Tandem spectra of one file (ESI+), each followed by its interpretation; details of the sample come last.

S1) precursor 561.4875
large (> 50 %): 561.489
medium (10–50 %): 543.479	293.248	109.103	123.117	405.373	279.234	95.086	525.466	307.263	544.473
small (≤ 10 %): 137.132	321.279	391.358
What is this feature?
Composition C36H65O4+; not identified further. Confidence 0.99. Eluted at 7.9 min.

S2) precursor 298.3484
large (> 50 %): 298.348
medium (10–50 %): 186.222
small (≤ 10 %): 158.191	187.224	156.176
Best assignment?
Composition C20H44N+; not identified further. Likely class: Organonitrogen compounds. Confidence 1.00. Eluted at 6.5 min.

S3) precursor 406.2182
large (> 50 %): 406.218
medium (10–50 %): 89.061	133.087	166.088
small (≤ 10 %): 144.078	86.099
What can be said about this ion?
Unknown. Eluted at 3.7 min.

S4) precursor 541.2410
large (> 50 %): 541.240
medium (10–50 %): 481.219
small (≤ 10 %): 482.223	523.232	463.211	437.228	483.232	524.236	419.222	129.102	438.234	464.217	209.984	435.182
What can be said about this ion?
Ion C28H38NaO9+, likely [M+Na]+ of C28H38O9; structure open. Confidence 0.99. Eluted at 4.6 min.

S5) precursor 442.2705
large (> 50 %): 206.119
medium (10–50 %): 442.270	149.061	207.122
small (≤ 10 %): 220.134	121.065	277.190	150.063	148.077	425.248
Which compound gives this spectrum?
Ion C25H36N3O4+, likely [M+H]+ of C25H35N3O4; structure open. Confidence 0.99. Eluted at 3.3 min.
Structure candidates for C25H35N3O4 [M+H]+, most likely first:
- O=C(CCc1ccccc1O)NCCCCNCCCNC(=O)CCc1ccccc1O (in silico), p=0.14
- something else, p=0.86

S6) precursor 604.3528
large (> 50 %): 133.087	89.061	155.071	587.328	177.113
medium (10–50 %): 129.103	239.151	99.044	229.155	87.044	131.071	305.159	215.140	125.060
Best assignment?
Composition C26H54NO14+; not identified further. Confidence 0.98. Eluted at 3.3 min.

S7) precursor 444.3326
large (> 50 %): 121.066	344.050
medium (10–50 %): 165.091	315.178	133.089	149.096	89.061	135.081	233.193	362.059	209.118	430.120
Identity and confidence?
Composition C24H46NO6+; not identified further. Confidence 1.00. Eluted at 6.7 min.

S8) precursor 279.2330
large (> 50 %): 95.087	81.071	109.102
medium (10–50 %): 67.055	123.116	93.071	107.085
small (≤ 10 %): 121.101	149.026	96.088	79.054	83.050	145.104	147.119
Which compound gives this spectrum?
Composition C18H31O2+; not identified further. Confidence 1.00. Eluted at 7.5 min.

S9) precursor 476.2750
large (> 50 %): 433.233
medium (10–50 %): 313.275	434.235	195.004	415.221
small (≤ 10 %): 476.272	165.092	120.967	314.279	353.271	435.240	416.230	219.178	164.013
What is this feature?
C21H44NO7P, seen as [M+Na]+: LPE 16:0. Eluted at 6.4 min.

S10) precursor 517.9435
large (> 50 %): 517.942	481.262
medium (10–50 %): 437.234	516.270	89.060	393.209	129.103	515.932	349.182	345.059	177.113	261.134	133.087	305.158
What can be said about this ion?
Unassigned. Eluted at 4.1 min.

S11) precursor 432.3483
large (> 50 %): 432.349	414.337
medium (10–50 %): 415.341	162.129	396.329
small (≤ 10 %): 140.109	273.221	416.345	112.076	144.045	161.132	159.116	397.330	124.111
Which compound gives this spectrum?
Ion C27H46NO3+, likely [M+H]+ of C27H45NO3; structure open. Confidence 0.98. Eluted at 4.5 min.

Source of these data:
Organism or sample type: Homo sapiens
Mass spectrometer: maXis
Preparation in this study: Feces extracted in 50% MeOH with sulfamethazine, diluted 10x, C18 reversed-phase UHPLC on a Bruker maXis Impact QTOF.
Run details: treatment: with buffer; clinical group: HIV infection with opioid and methamphetamine addiction; material: feces; extract: 50% methanol; method: C18 RP-UHPLC, Bruker maXis Impact
Project: SEED - HNRC MIBI HIV fecal samples 04042019
